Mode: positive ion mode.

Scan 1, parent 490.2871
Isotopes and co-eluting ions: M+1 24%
ms2 = [(74.0600, 26), (84.0443, 21), (84.0809, 322, "C5H10N+"), (101.0707, 22), (101.1067, 24), (129.1024, 999, "C6H13N2O+"), (129.1248, 37), (140.0713, 97, "C7H10NO2+"), (147.1134, 51, "C6H15N2O2+"), (168.0663, 35), (185.0908, 36), (203.1028, 146, "C8H15N2O4+"), (231.0999, 70), (240.1343, 99, "C11H18N3O3+"), (243.1711, 68, "C12H23N2O3+"), (260.1970, 400, "C12H26N3O3+"), (341.1814, 27), (359.1919, 59, "C15H27N4O6+"), (377.2055, 34), (389.2390, 21), (472.2726, 33), (490.2870, 540, "C21H40N5O8+ (precursor)")]
Likely formula C21H39N5O8 ([M+H]+, ion C21H40N5O8+). Confidence 1.00. It comes off at 4.0 min. CE 32.
Possible structures for C21H39N5O8 [M+H]+ (probability): 0.10 CC(C)CC(NC(=O)C(CCCCN)NC(=O)C(CCC(=O)O)NC(=O)C(N)C(C)O)C(=O)O (in silico); 0.03 CCC(C)C(NC(=O)C(CCCCN)NC(=O)C(CCC(=O)O)NC(=O)C(N)C(C)O)C(=O)O (in silico); 0.87 something else

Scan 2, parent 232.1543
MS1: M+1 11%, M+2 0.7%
ms2 = [(60.0810, 85, "C3H10N+"), (71.0495, 20, "C4H7O+"), (85.0285, 999, "C4H5O2+"), (143.0702, 65), (144.1021, 30, "C7H14NO2+"), (173.0809, 271, "C8H13O4+"), (232.1544, 769, "C11H22NO4+ (precursor)")]
[M]+ of CAR 4:0, C11H22NO4; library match, given at the level the spectrum supports. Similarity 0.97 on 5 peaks. It comes off at 4.0 min. CE 32.

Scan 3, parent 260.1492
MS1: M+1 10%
ms2 = [(84.0447, 44, "C4H6NO+"), (84.0809, 645, "C5H10N+"), (86.0965, 281, "C5H12N+"), (87.0316, 105), (88.0394, 147, "C3H6NO2+"), (128.1069, 56, "C7H14NO+"), (129.1024, 181), (130.0500, 46, "C5H8NO3+"), (132.1021, 78, "C6H14NO2+"), (140.1073, 143, "C8H14NO+"), (145.0737, 416), (147.0770, 57), (147.1131, 125), (156.1022, 49, "C8H14NO2+"), (174.9738, 45), (196.1334, 128, "C11H18NO2+"), (214.1440, 999, "C11H20NO3+"), (224.1276, 54, "C12H18NO3+"), (232.1545, 177, "C11H22NO4+"), (242.1391, 935, "C12H20NO4+"), (243.1732, 128), (260.1488, 652, "C12H22NO5+ (precursor)")]
Ion formula C12H22NO5+; adduct and structure open. Likely class: Carboxylic acids and derivatives. Confidence 0.98. It comes off at 4.0 min. CE 32.

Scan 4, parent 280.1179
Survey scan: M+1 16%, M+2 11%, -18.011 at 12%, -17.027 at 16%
ms2 = [(84.0804, 46, "C5H10N+"), (85.0283, 43, "C4H5O2+"), (87.0316, 84), (91.0542, 145, "C7H7+"), (108.0440, 46, "C6H6NO+"), (115.0385, 48, "C5H7O3+"), (120.0809, 407, "C8H10N+"), (130.0655, 148, "C9H8N+"), (131.0584, 189), (132.0811, 209, "C9H10N+"), (144.0811, 126, "C10H10N+"), (152.0567, 89), (156.0813, 161, "C11H10N+"), (166.0865, 64, "C9H12NO2+"), (174.0922, 50, "C11H12NO+"), (198.0909, 145, "C13H12NO+"), (216.1019, 207, "C13H14NO2+"), (234.1124, 999, "C13H16NO3+"), (244.0963, 68, "C14H14NO3+"), (252.1226, 95, "C13H18NO4+"), (262.1069, 986, "C14H16NO4+"), (280.1174, 731, "C14H18NO5+ (precursor)")]
Ion formula C14H18NO5+; adduct and structure open. Confidence 0.99. It comes off at 4.0 min. CE 32.

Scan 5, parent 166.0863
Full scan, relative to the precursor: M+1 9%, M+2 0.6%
ms2 = [(84.9596, 21), (103.0543, 21, "C8H7+"), (104.9480, 24), (106.9642, 27), (120.0809, 999, "C8H10N+"), (131.0495, 35, "C9H7O+"), (166.0868, 65, "C9H12NO2+ (precursor)")]
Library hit: Phenylalanine; C9H11NO2; [M+H]+; NC(Cc1ccccc1)C(=O)O. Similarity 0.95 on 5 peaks. It comes off at 4.0 min. CE 32.

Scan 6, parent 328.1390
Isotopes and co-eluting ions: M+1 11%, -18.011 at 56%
ms2 = [(70.0653, 91, "C4H8N+"), (74.0601, 81, "C3H8NO+"), (84.0444, 274, "C4H6NO+"), (91.0544, 68, "C7H7+"), (102.0553, 186, "C4H8NO2+"), (120.0812, 268, "C8H10N+"), (130.0500, 64, "C5H8NO3+"), (132.0813, 181, "C9H10N+"), (166.0871, 180, "C9H12NO2+"), (178.0871, 71, "C10H12NO2+"), (198.0916, 128, "C13H12NO+"), (216.1039, 65), (234.1135, 97, "C13H16NO3+"), (244.0964, 345, "C14H14NO3+"), (246.1148, 132), (262.1066, 234), (264.1247, 311), (280.1173, 167, "C14H18NO5+"), (292.1182, 562, "C15H18NO5+"), (305.1234, 197), (310.1286, 999, "C15H20NO6+"), (328.1400, 72, "C15H22NO7+ (precursor)")]
Likely formula C15H21NO7 ([M+H]+, ion C15H22NO7+). Confidence 0.96. It comes off at 4.0 min. CE 32.

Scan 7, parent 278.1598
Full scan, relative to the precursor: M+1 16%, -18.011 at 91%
ms2 = [(84.0442, 34, "C4H6NO+"), (85.0278, 21, "C4H5O2+"), (86.0970, 125, "C5H12N+"), (87.0317, 31), (88.0394, 51), (98.0958, 24), (128.1072, 28, "C7H14NO+"), (132.0816, 22), (132.1025, 42, "C6H14NO2+"), (140.1077, 82, "C8H14NO+"), (144.1021, 28), (145.0738, 216), (156.1020, 30), (178.1213, 22), (196.1339, 72, "C11H18NO2+"), (204.0870, 25, "C8H14NO5+"), (205.9876, 23), (214.1438, 589, "C11H20NO3+"), (224.1275, 31, "C12H18NO3+"), (232.1544, 154, "C11H22NO4+"), (242.1387, 635, "C12H20NO4+"), (260.1493, 999, "C12H22NO5+")]
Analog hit: a known compound | CC(C)CC(NC(C=O)C(O)C(O)C(O)CO)C(=O)O | [M+H]+ | delta -15.9949 | -O. So [M+H]+ of C12H23NO6. Probably one oxygen fewer (a deoxy form); the site is not known. Treat the relationship as a lead only. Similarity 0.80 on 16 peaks. It comes off at 4.0 min. CE 32.

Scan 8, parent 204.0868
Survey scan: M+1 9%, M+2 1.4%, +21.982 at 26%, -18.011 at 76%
ms2 = [(60.0448, 40, "C2H6NO+"), (84.0445, 282, "C4H6NO+"), (84.0812, 44), (85.0284, 75), (96.0444, 82, "C5H6NO+"), (97.0288, 38, "C5H5O2+"), (98.0601, 79, "C5H8NO+"), (109.0289, 41, "C6H5O2+"), (113.1156, 45), (124.0392, 155, "C6H6NO2+"), (126.0551, 801, "C6H8NO2+"), (127.0397, 37, "C6H7O3+"), (129.1391, 38), (130.1428, 76), (138.0551, 999, "C7H8NO2+"), (144.0656, 358, "C6H10NO3+"), (145.0631, 66), (158.1172, 54), (168.0657, 159, "C8H10NO3+"), (170.0444, 130), (186.0766, 143, "C8H12NO4+"), (187.0722, 53)]
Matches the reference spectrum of N-acetylglucosamine. Formula C8H15NO6, ion [M+H-H2O]+, structure CC(O)=NC1C(O)OC(CO)C(O)C1O. The isomer N-Acetyl-D-Mannosamine (CC(O)=NC(C=O)C(O)C(O)C(O)CO) fits about as well. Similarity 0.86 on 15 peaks. It comes off at 4.0 min. CE 32.

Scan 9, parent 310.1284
ms2 = [(84.0446, 101, "C4H6NO+"), (91.0546, 67, "C7H7+"), (107.0494, 35), (119.0495, 67, "C8H7O+"), (120.0808, 103, "C8H10N+"), (130.0498, 449, "C5H8NO3+"), (132.0805, 39), (136.0759, 999, "C8H10NO+"), (147.0457, 64), (147.0765, 838), (166.0849, 43), (181.0966, 61), (198.0905, 40), (234.1119, 49, "C13H16NO3+"), (244.0973, 64, "C14H14NO3+"), (246.1125, 53, "C14H16NO3+"), (262.1074, 135, "C14H16NO4+"), (264.1240, 81, "C14H18NO4+"), (276.0869, 86, "C14H14NO5+"), (280.1186, 59, "C14H18NO5+"), (292.1186, 120, "C15H18NO5+"), (293.1126, 87)]
Ion formula C15H20NO6+; adduct and structure open. Confidence 0.93. It comes off at 4.0 min. CE 32.
Possible structures for C15H21NO7 [M+H-H2O]+ (probability): 0.20 O=CC(NC(Cc1ccccc1)C(=O)O)C(O)C(O)C(O)CO; 0.80 something else

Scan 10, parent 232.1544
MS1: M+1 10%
ms2 = [(60.0811, 87, "C3H10N+"), (85.0285, 999, "C4H5O2+"), (143.0702, 102), (144.1013, 36, "C7H14NO2+"), (173.0811, 252, "C8H13O4+"), (183.9122, 37), (232.1543, 825, "C11H22NO4+ (precursor)")]
Lipid CAR 4:0 (C11H22NO4, [M]+), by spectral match. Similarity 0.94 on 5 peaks. Co-elutes with scan 7, which gives this ion as a fragment: possibly formed in the source. It comes off at 4.0 min. CE 32.

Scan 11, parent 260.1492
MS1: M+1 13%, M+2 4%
ms2 = [(72.0806, 52, "C4H10N+"), (84.0442, 72, "C4H6NO+"), (84.0809, 472, "C5H10N+"), (86.0965, 273, "C5H12N+"), (87.0314, 108), (88.0393, 157, "C3H6NO2+"), (128.1076, 59, "C7H14NO+"), (129.1023, 154), (132.1022, 70, "C6H14NO2+"), (140.1071, 146, "C8H14NO+"), (145.0733, 423), (147.1134, 83), (180.0662, 92, "C9H10NO3+"), (183.9122, 99), (187.1077, 65), (196.1345, 128), (214.1440, 990, "C11H20NO3+"), (227.9372, 81), (232.1553, 166, "C11H22NO4+"), (242.1389, 999, "C12H20NO4+"), (243.1701, 69), (260.1482, 668, "C12H22NO5+ (precursor)")]
Ion formula C12H22NO5+; adduct and structure open. Confidence 0.98. It comes off at 4.0 min. CE 32.

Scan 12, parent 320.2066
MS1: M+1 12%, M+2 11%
ms2 = [(60.0810, 61, "C3H10N+"), (81.0699, 176, "C6H9+"), (85.0285, 464, "C4H5O2+"), (95.0855, 22, "C7H11+"), (99.0805, 232, "C6H11O+"), (110.0713, 27), (123.0805, 20, "C8H11O+"), (141.0911, 19, "C8H13O2+"), (144.1022, 37, "C7H14NO2+"), (145.0495, 154, "C6H9O4+"), (159.1000, 9), (225.1115, 22, "C12H17O4+"), (243.1231, 37, "C12H19O5+"), (320.2065, 999, "C15H30NO6+ (precursor)")]
CAR 8:0;O2, C15H29NO6, [M+H]+; acylcarnitine by its class-specific fragments. It comes off at 4.0 min. CE 32.

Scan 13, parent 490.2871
ms2 = [(60.0446, 22), (84.0445, 35), (84.0809, 284, "C5H10N+"), (101.0710, 22), (110.0713, 66, "C5H8N3+"), (129.0664, 22), (129.1024, 999, "C6H13N2O+"), (130.0508, 21), (140.0696, 22), (147.0768, 26), (186.1241, 158, "C8H16N3O2+"), (203.1025, 38), (234.1080, 46, "C8H16N3O5+"), (240.1357, 27), (243.1704, 20), (257.1606, 103, "C11H21N4O3+"), (260.1967, 113, "C12H26N3O3+"), (308.1731, 30), (326.1819, 25), (344.1935, 127, "C14H26N5O5+"), (362.2041, 49, "C14H28N5O6+"), (472.2558, 31)]
Likely formula C21H39N5O8 ([M+H]+, ion C21H40N5O8+). Confidence 0.94. It comes off at 4.0 min. CE 32.
Possible structures for C21H39N5O8 [M+H]+ (probability): 0.10 CC(C)CC(NC(=O)C(CCCCN)NC(=O)C(CCC(=O)O)NC(=O)C(N)C(C)O)C(=O)O (in silico); 0.03 CCC(C)C(NC(=O)C(CCCCN)NC(=O)C(CCC(=O)O)NC(=O)C(N)C(C)O)C(=O)O (in silico); 0.87 something else

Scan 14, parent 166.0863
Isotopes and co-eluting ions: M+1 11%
ms2 = [(84.9598, 33), (103.0541, 22), (104.9481, 32), (106.9640, 40), (120.0809, 999, "C8H10N+"), (131.0490, 36), (166.0862, 66, "C9H12NO2+ (precursor)")]
Ion formula C9H12NO2+; adduct and structure open. Possibly formed in the source. Confidence 1.00. It comes off at 4.1 min. CE 32.

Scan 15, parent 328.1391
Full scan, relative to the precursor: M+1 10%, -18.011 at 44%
ms2 = [(70.0654, 126, "C4H8N+"), (84.0445, 114, "C4H6NO+"), (84.0810, 141, "C5H10N+"), (85.0290, 62, "C4H5O2+"), (86.0968, 96, "C5H12N+"), (104.1069, 177, "C5H14NO+"), (110.0716, 129), (120.0808, 282, "C8H10N+"), (129.1033, 67), (132.0807, 155, "C9H10N+"), (166.0868, 153, "C9H12NO2+"), (178.0865, 81, "C10H12NO2+"), (184.0738, 253, "C9H12O4+•"), (198.0924, 131, "C13H12NO+"), (234.1118, 69, "C13H16NO3+"), (244.0966, 293, "C14H14NO3+"), (246.1129, 137, "C14H16NO3+"), (262.1073, 148, "C14H16NO4+"), (264.1229, 275, "C14H18NO4+"), (280.1186, 125, "C14H18NO5+"), (292.1184, 514, "C15H18NO5+"), (310.1289, 999, "C15H20NO6+")]
Likely formula C15H21NO7 ([M+H]+, ion C15H22NO7+). Likely class: Carboxylic acids and derivatives. Confidence 0.97. It comes off at 4.1 min. CE 32.
Possible structures for C15H21NO7 [M+H]+ (probability): 0.16 O=CC(NC(Cc1ccccc1)C(=O)O)C(O)C(O)C(O)CO; 0.03 NC(Cc1ccccc1)C(=O)OC(C=O)C(O)C(O)C(O)CO; 0.03 NC(Cc1ccccc1)C(=O)OC(C(O)C=O)C(O)C(O)CO; 0.78 something else

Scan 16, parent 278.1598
ms2 = [(70.0657, 105, "C4H8N+"), (72.9371, 54), (84.0443, 88, "C4H6NO+"), (84.0804, 92, "C5H10N+"), (86.0968, 186, "C5H12N+"), (88.0402, 83, "C3H6NO2+"), (110.0713, 95), (140.1073, 81, "C8H14NO+"), (145.0735, 218), (149.0223, 46), (214.1433, 571, "C11H20NO3+"), (232.1546, 195, "C11H22NO4+"), (233.1433, 70), (242.1387, 546, "C12H20NO4+"), (260.1485, 999, "C12H22NO5+")]
Likely formula C12H23NO6 ([M+H]+, ion C12H24NO6+). Confidence 0.95. It comes off at 4.1 min. CE 32.

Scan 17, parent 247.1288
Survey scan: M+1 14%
ms2 = [(69.0700, 61, "C5H9+"), (70.0283, 55, "C3H4NO+"), (74.0601, 29, "C3H8NO+"), (86.0965, 721, "C5H12N+"), (88.0394, 524, "C3H6NO2+"), (104.0524, 24), (110.0237, 97, "C5H4NO2+"), (113.1067, 49, "C6H13N2+"), (116.0703, 37, "C5H10NO2+"), (129.1018, 41, "C6H13N2O+"), (132.1021, 999, "C6H14NO2+"), (141.1024, 297, "C7H13N2O+"), (156.1023, 52, "C8H14NO2+"), (166.0863, 303, "C9H12NO2+"), (169.0971, 35, "C8H13N2O2+"), (183.1129, 136, "C9H15N2O2+"), (184.0971, 59, "C9H14NO3+"), (187.1078, 268, "C8H15N2O3+"), (201.1235, 805, "C9H17N2O3+"), (212.0918, 368, "C10H14NO4+"), (229.1188, 166, "C10H17N2O4+"), (247.1284, 325, "C10H19N2O5+ (precursor)")]
[M+H]+, C10H18N2O5, CC(C)CC(NC(=O)C(N)CC(=O)O)C(=O)O, aspartylleucine [level 2] Isomers are not excluded. It comes off at 4.1 min. CE 32.

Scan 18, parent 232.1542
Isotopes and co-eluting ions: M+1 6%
ms2 = [(60.0811, 87, "C3H10N+"), (85.0285, 999, "C4H5O2+"), (143.0706, 88), (144.1018, 38, "C7H14NO2+"), (173.0810, 263, "C8H13O4+"), (183.9120, 34), (232.1544, 811, "C11H22NO4+ (precursor)")]
C11H22NO4, seen as [M]+: CAR 4:0. The spectrum gives chain length, not branching or attachment site. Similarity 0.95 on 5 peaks. Co-elutes with scan 16, which gives this ion as a fragment: possibly formed in the source. It comes off at 4.1 min. CE 32.

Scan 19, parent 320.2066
ms2 = [(60.0810, 47, "C3H10N+"), (81.0701, 118, "C6H9+"), (84.0805, 27, "C5H10N+"), (85.0285, 378, "C4H5O2+"), (86.0966, 20, "C5H12N+"), (95.0855, 124, "C7H11+"), (99.0803, 145, "C6H11O+"), (103.0397, 22, "C4H7O3+"), (110.0714, 106), (111.0744, 38), (123.0802, 38, "C8H11O+"), (129.1010, 14), (141.0912, 36, "C8H13O2+"), (144.1016, 34, "C7H14NO2+"), (145.0498, 105, "C6H9O4+"), (156.0777, 20), (212.0896, 29), (225.1152, 14), (243.1195, 27), (302.1217, 55), (302.7976, 18), (320.2065, 999, "C15H30NO6+ (precursor)")]
CAR 8:0;O2, C15H29NO6, [M+H]+; acylcarnitine by its class-specific fragments. It comes off at 4.1 min. CE 32.

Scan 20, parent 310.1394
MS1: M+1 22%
ms2 = [(70.0656, 30), (84.0443, 91, "C4H6NO+"), (84.0810, 71, "C5H10N+"), (91.0548, 40, "C7H7+"), (101.0711, 32), (107.0496, 37), (119.0497, 73, "C8H7O+"), (120.0808, 33), (129.1019, 37), (130.0500, 433, "C5H8NO3+"), (132.0807, 27), (136.0758, 999, "C8H10NO+"), (147.0458, 66), (147.0765, 814, "C5H11N2O3+"), (156.0784, 25), (181.0974, 58, "C9H13N2O2+"), (244.0969, 28), (264.1226, 38), (276.0877, 84), (292.1181, 60), (293.1138, 98, "C14H17N2O5+"), (310.1349, 327)]
Ion formula C14H20N3O5+; adduct and structure open. Confidence 1.00. It comes off at 4.1 min. CE 32.

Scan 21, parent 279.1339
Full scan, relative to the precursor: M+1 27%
ms2 = [(70.0652, 121, "C4H8N+ pyrrolinium (proline/pyrrolidine immonium)"), (91.0543, 33, "C7H7+ benzyl/tropylium"), (114.0551, 42, "C5H8NO2+ from *N1CCCC1C(=O)O"), (116.0706, 944, "C5H10NO2+ from *N1CCCC1C(=O)O"), (119.0492, 65, "C8H7O+"), (136.0757, 999, "C8H10NO+ tyrosine immonium"), (147.0441, 36, "C9H7O2+"), (262.1072, 41, "C14H16NO4+"), (279.1339, 247, "C14H19N2O4+ (precursor)")]
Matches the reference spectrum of tyrosyl-proline. Formula C14H18N2O4, ion [M+H]+, structure NC(Cc1ccc(O)cc1)C(=O)N1CCCC1C(=O)O. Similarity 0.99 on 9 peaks. It comes off at 4.1 min. CE 32.

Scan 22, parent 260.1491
ms2 = [(58.0657, 95, "C3H8N+"), (84.0439, 90, "C4H6NO+"), (84.0808, 957, "C5H10N+"), (86.0967, 222, "C5H12N+"), (88.0396, 142, "C3H6NO2+"), (112.1126, 402, "C7H14N+"), (128.0707, 96, "C6H10NO2+"), (129.1028, 168), (145.0729, 211), (147.1142, 96), (183.9117, 233), (187.1098, 150), (196.1350, 135), (213.1647, 103), (213.9218, 97), (214.1436, 999, "C11H20NO3+"), (222.1669, 110), (227.9388, 204), (242.1423, 513), (243.1716, 121), (251.2006, 95), (260.1481, 601, "C12H22NO5+ (precursor)")]
Ion formula C12H22NO5+; adduct and structure open. Confidence 0.98. It comes off at 4.1 min. CE 32.

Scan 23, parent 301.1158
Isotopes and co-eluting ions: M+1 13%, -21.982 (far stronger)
ms2 = [(110.0704, 11), (138.0527, 152, "C5H9NNaO2+"), (204.0632, 552, "C9H11NNaO3+"), (283.0497, 20), (285.0303, 16), (301.1174, 999, "C14H18N2NaO4+ (precursor)")]
Likely formula C14H18N2O4 ([M+Na]+, ion C14H18N2NaO4+). Confidence 0.99. It comes off at 4.1 min. CE 32.
Possible structures for C14H18N2O4 [M+Na]+ (probability): 0.11 tyrosyl-proline, NC(Cc1ccc(O)cc1)C(=O)N1CCCC1C(=O)O; 0.08 prolyltyrosine, O=C(O)C(Cc1ccc(O)cc1)NC(=O)C1CCCN1; 0.81 something else

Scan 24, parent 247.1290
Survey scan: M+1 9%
ms2 = [(69.0700, 68, "C5H9+"), (70.0288, 90, "C3H4NO+"), (74.0236, 29), (86.0965, 828, "C5H12N+"), (88.0394, 506, "C3H6NO2+"), (98.0234, 29), (110.0243, 86, "C5H4NO2+"), (113.1076, 62, "C6H13N2+"), (116.0716, 35), (132.1021, 999, "C6H14NO2+"), (141.1023, 306, "C7H13N2O+"), (155.1175, 50, "C8H15N2O+"), (156.1005, 71), (166.0865, 338, "C9H12NO2+"), (169.0981, 41, "C8H13N2O2+"), (183.1126, 156, "C9H15N2O2+"), (184.0964, 57, "C9H14NO3+"), (187.1079, 294, "C8H15N2O3+"), (201.1235, 996, "C9H17N2O3+"), (212.0916, 388, "C10H14NO4+"), (229.1181, 160, "C10H17N2O4+"), (247.1293, 366, "C10H19N2O5+ (precursor)")]
Likely formula C10H18N2O5 ([M+H]+, ion C10H19N2O5+). Confidence 0.93. It comes off at 4.2 min. CE 32.
Possible structures for C10H18N2O5 [M+H]+ (probability): 0.43 beta-Aspartylleucine, CC(C)CC(NC(=O)CC(N)C(=O)O)C(=O)O; 0.03 Asp-Ile, CCC(C)C(NC(=O)C(N)CC(=O)O)C(=O)O; 0.54 something else

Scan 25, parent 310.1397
ms2 = [(74.0601, 112, "C3H8NO+"), (83.0605, 80, "C4H7N2+"), (84.0445, 506, "C4H6NO+"), (84.0808, 484, "C5H10N+"), (86.0965, 656, "C5H12N+"), (101.0711, 105, "C4H9N2O+"), (102.0552, 179, "C4H8NO2+"), (129.1024, 999, "C6H13N2O+"), (130.0502, 86, "C5H8NO3+"), (132.1021, 210, "C6H14NO2+"), (136.0758, 142, "C8H10NO+"), (140.0706, 279, "C7H10NO2+"), (147.0765, 122, "C5H11N2O3+"), (184.1081, 136, "C8H14N3O2+"), (185.0911, 121), (194.0924, 80, "C9H12N3O2+"), (212.1028, 100, "C9H14N3O3+"), (240.1341, 241, "C11H18N3O3+"), (260.1974, 143), (292.1607, 80), (300.6711, 311), (301.1709, 117)]
Likely formula C14H19N3O5 ([M+H]+, ion C14H20N3O5+). Confidence 0.97. It comes off at 4.2 min. CE 32.

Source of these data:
Organism or sample type: Homo sapiens
Acquired on: Thermo Q Exactive HF-X Orbitrap
Preparation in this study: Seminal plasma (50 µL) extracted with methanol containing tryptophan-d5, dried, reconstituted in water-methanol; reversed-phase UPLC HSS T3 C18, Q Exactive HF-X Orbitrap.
Clinical group: low semen quality
Birth outcome: Not-live birth
Material: seminal plasma
Run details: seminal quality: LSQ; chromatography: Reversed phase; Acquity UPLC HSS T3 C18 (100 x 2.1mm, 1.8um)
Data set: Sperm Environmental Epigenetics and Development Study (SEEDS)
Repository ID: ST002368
